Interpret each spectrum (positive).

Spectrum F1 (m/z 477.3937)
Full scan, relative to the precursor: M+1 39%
477.3937 (100) [C30H53O4+ (precursor)] 95.0860 (75) [C7H11+] 109.1015 (71) [C8H13+] 257.2112 (51) [C15H29O3+] 57.0706 (40) [C4H9+] 81.0704 (35) [C6H9+] 123.1170 (33) [C9H15+] 71.0862 (26) [C5H11+] 203.1797 (23) [C15H23+] 183.1743 (23) [C12H23O+] 85.1017 (19) [C6H13+] 69.0705 (18) [C5H9+] 83.0862 (18) [C6H11+] 147.1168 (16) [C11H15+] 107.0859 (16) [C8H11+] 121.1015 (14) [C9H13+] 97.1016 (14) [C7H13+] 67.0549 (12) [C5H7+] 221.1901 (9) [C15H25O+] 105.0700 (9) [C8H9+] 153.1274 (8) [C10H17O+] 137.1323 (8) [C10H17+] 119.0856 (8) [C9H11+] 161.1323 (8) [C12H17+] 135.1170 (7) [C10H15+] 133.1015 (7) [C10H13+] 111.1170 (7) [C8H15+] 163.1485 (6) [C12H19+] 175.1481 (6) [C13H19+] 149.1329 (6) [C11H17+] 177.1636 (6) [C13H21+] 93.0702 (6) [C7H9+] 55.0549 (5) [C4H7+] 302.2086 (4) 139.1115 (4) [C9H15O+] 111.0809 (4) [C7H11O+]
-> Ion formula C30H53O4+; adduct and structure open. RT = 11.8 min

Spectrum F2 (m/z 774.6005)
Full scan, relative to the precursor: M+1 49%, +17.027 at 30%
633.5814 (100) [C41H77O4+] 184.0731 (46) [C5H15NO4P+] 95.0858 (19) [C7H11+] 97.1013 (13) [C7H13+] 57.0706 (13) [C4H9+] 81.0704 (13) [C6H9+] 83.0859 (13) [C6H11+] 109.1014 (11) [C8H13+] 71.0863 (10) [C5H11+] 69.0704 (9) [C5H9+] 85.1016 (8) [C6H13+] 67.0548 (8) [C5H7+] 123.1171 (7) [C9H15+] 293.2836 (7) [C20H37O+] 111.1169 (5) [C8H15+] 61.0076 (4) 267.2705 (4) 336.3244 (4) 55.0548 (3) 86.0969 (3)
-> Ion formula C43H85NO8P+; adduct and structure open. Class: Glycerophospholipids. RT = 11.8 min

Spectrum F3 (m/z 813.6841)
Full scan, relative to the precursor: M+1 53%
184.0734 (100) [C5H15NO4P+] 86.0969 (7) [C5H12N+] 125.0002 (5) [C2H6O4P+]
-> Fragments are those of a sphingomyelin. Mass fits SM 42:2;O2, C47H93N2O6P, as [M+H]+. Only the total of carbons and double bonds is known. RT = 11.9 min

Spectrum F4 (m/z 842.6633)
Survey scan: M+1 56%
184.0734 (100) [C5H15NO4P+] 86.0970 (7) [C5H12N+] 124.9999 (3)
-> Level 3: PC 40:2 | C48H92NO8P | [M+H]+. RT = 11.9 min

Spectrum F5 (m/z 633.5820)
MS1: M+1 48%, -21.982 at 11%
633.5818 (100) [C41H77O4+ (precursor)] 95.0860 (65) [C7H11+] 57.0706 (55) [C4H9+] 71.0862 (45) [C5H11+] 81.0704 (43) [C6H9+] 83.0861 (41) [C6H11+] 69.0705 (41) [C5H9+] 97.1016 (39) [C7H13+] 109.1015 (31) [C8H13+] 85.1017 (31) [C6H13+] 67.0549 (27) [C5H7+] 123.1170 (17) [C9H15+] 111.1170 (16) [C8H15+] 55.0550 (16) [C4H7+] 293.2846 (15) [C20H37O+] 135.1167 (12) [C10H15+] 121.1016 (9) [C9H13+] 137.1327 (7) [C10H17+] 267.2692 (6) [C18H35O+] 302.2110 (6) 149.1327 (6) [C11H17+] 275.2722 (6) 107.0858 (5) [C8H11+] 125.1329 (4) [C9H17+] 99.1173 (4) [C7H15+] 79.0549 (4) [C6H7+] 163.1479 (3) [C12H19+] 61.0013 (3) 93.0705 (3) [C7H9+] 193.1965 (3) [C14H25+] 151.1490 (2) 179.1793 (2) 113.0962 (2) 249.2575 (2) 61.0044 (2) 209.1895 (2)
-> Ion formula C41H77O4+; adduct and structure open. Class: Glycerolipids. May be an in-source fragment of F2. RT = 11.9 min

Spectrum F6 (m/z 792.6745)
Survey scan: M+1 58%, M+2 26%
264.2687 (100) [C18H34N+] 184.0734 (23) [C9H12O4+•] 186.0776 (12) [C8H12NO4+] 252.2683 (10) [C17H34N+] 185.0773 (10) 493.3877 (9) 282.2791 (8) [C18H36NO+] 109.1016 (4) [C8H13+] 95.0860 (3) 187.0816 (3) 603.5338 (3)
-> [M+H-H2O]+ of HexCer 42:2;O2, C48H91NO8. RT = 11.9 min

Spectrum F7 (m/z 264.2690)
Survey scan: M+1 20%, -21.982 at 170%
264.2689 (100) [C18H34N+ (precursor)] 82.0658 (4) [C5H8N+] 214.7750 (2) 96.0812 (1) [C6H10N+] 81.0703 (1) [C6H9+]
-> Ion formula C18H34N+; adduct and structure open. Possibly formed in the source. RT = 11.9 min

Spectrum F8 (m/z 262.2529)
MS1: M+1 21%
262.2529 (100) [C18H32N+ (precursor)] 82.0657 (4) [C5H8N+] 96.0812 (1) [C6H10N+] 81.0704 (1) [C6H9+] 93.0701 (1) [C7H9+] 67.0547 (1) [C5H7+]
-> Ion formula C18H32N+; adduct and structure open. RT = 11.9 min

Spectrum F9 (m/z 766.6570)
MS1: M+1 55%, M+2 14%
264.2690 (100) [C18H34N+] 252.2688 (10) [C17H34N+] 282.2796 (9) [C18H36NO+] 604.6048 (3) 588.6099 (3)
-> Ion C46H88NO7+, likely [M+H-H2O]+ of C46H89NO8; structure open. Class: Sphingolipids. RT = 11.9 min

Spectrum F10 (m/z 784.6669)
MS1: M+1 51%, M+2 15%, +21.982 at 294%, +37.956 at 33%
264.2687 (100) [C18H34N+] 184.0736 (31) 252.2681 (12) 282.2791 (10) [C18H36NO+] 604.6000 (6) 586.5855 (3)
-> Fragments are those of a hexosylceramide. Mass fits HexCer 18:1;O2/22:0, C46H89NO8, as [M+H]+. RT = 11.9 min

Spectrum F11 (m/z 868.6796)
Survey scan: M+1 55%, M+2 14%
184.0733 (100) [C5H15NO4P+] 86.0970 (7) [C5H12N+]
-> Ion C50H95NO8P+, likely [M+H]+ of C50H94NO8P; structure open. Class: Glycerophospholipids. RT = 11.9 min

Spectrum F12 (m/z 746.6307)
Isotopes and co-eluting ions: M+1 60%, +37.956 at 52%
109.1015 (100) [C8H13+] 271.2267 (57) [C16H31O3+] 491.4103 (43) [C31H55O4+] 184.0737 (39) [C9H12O4+•] 81.0705 (29) [C6H9+] 123.1169 (23) [C9H15+] 95.0861 (22) [C7H11+] 203.1802 (21) [C15H23+] 221.1908 (14) [C15H25O+] 163.1487 (14) [C12H19+] 107.0859 (13) [C8H11+] 97.1015 (13) [C7H13+] 83.0863 (13) [C6H11+] 67.0549 (13) [C5H7+] 60.9932 (10) [CHO3+] 60.9966 (10) 161.1325 (9) [C12H17+] 175.1492 (9) [C13H19+] 105.0706 (9) [C8H9+] 57.0706 (8) [C4H9+] 71.0862 (8) [C5H11+] 149.1325 (8) [C11H17+] 135.1161 (7) 165.1279 (7) [C11H17O+] 587.5923 (7) 147.1165 (7) [C11H15+] 85.1018 (6) [C6H13+] 153.1272 (6) [C10H17O+] 295.2256 (6) 541.7191 (6) 89.0598 (5) 356.1291 (5) 191.9103 (5) 328.8988 (5) 137.1339 (5) [C10H17+]
-> C46H84NO6+ fits the precursor and fragments; [M+NH4]+ of C46H80O6. Structure not assigned. RT = 12.0 min

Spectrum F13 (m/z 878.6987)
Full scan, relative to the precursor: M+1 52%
184.0736 (100) [C5H15NO4P+] 86.0971 (7) [C5H12N+]
-> [M+H]+ of PC O-44:5, C52H96NO7P. RT = 12.0 min

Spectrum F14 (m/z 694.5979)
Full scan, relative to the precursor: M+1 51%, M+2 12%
439.3790 (100) [C27H51O4+] 109.1016 (89) [C8H13+] 257.2113 (54) [C15H29O3+] 477.3931 (44) 95.0862 (33) [C7H11+] 183.1743 (29) [C12H23O+] 57.0707 (25) [C4H9+] 81.0703 (20) [C6H9+] 123.1169 (19) [C9H15+] 203.1799 (16) [C15H23+] 71.0861 (16) [C5H11+] 163.1479 (16) [C12H19+] 221.1893 (15) 85.1017 (15) [C6H13+] 69.0704 (14) [C5H9+] 83.0860 (12) [C6H11+] 147.1178 (11) [C11H15+] 67.0549 (11) [C5H7+] 102.1281 (10) [C6H16N+] 60.9955 (9) 107.0859 (9) [C8H11+] 153.1277 (8) [C10H17O+] 135.1169 (7) [C10H15+] 175.1473 (6) 161.1315 (6) 105.0695 (6) [C8H9+] 552.9998 (6) 129.8813 (6) 97.1014 (5) [C7H13+] 55.0548 (5) [C4H7+] 204.2470 (5) 67.0225 (4)
-> Level 3: TG 39:2 | C42H76O6 | [M+NH4]+. RT = 12.0 min

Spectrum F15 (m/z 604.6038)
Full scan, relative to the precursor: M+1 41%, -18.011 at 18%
264.2689 (100) [C18H34N+] 282.2791 (17) [C18H36NO+] 252.2683 (10) [C17H34N+] 214.8170 (7) 604.6097 (5) [C40H78NO2+ (precursor)]
-> [M+H-H2O]+ of Cer 18:1;O2/22:0, C40H79NO3 (rule-based lipid annotation). RT = 12.0 min

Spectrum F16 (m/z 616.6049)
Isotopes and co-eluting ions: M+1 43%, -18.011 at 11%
250.2534 (100) [C17H32N+] 264.2690 (20) [C18H34N+] 268.2644 (15) [C17H34NO+] 262.2540 (13) [C18H32N+] 238.2531 (11) [C16H32N+] 282.2799 (3)
-> Ion C41H78NO2+, likely [M+H-H2O]+ of C41H79NO3; structure open. Class: Sphingolipids. RT = 12.1 min

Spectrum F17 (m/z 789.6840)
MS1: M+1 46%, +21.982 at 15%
184.0734 (100) [C5H15NO4P+] 86.0970 (6) [C5H12N+]
-> Level 3: SM 40:0;O2 | C45H93N2O6P | [M+H]+. RT = 12.1 min

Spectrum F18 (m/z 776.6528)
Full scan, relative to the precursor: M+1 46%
184.0734 (100) [C5H15NO4P+] 86.0970 (7) [C5H12N+]
-> ether phosphatidylcholine; PC O-36:0; C44H90NO7P; [M+H]+. RT = 12.1 min

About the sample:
Sample origin: Mus musculus
Acquired on: Thermo Q Exactive HF-X Orbitrap
Sample: genotype: wild type; extract: water/methanol/MTBE liquid-liquid partition; material: liver; method: reversed phase C18 lipidomics, positive/negative switching; strain: C57BL/6J; chromatography: Reversed phase; Acquity BEH C18 (100 x 2.1mm, 1.7um)
Title: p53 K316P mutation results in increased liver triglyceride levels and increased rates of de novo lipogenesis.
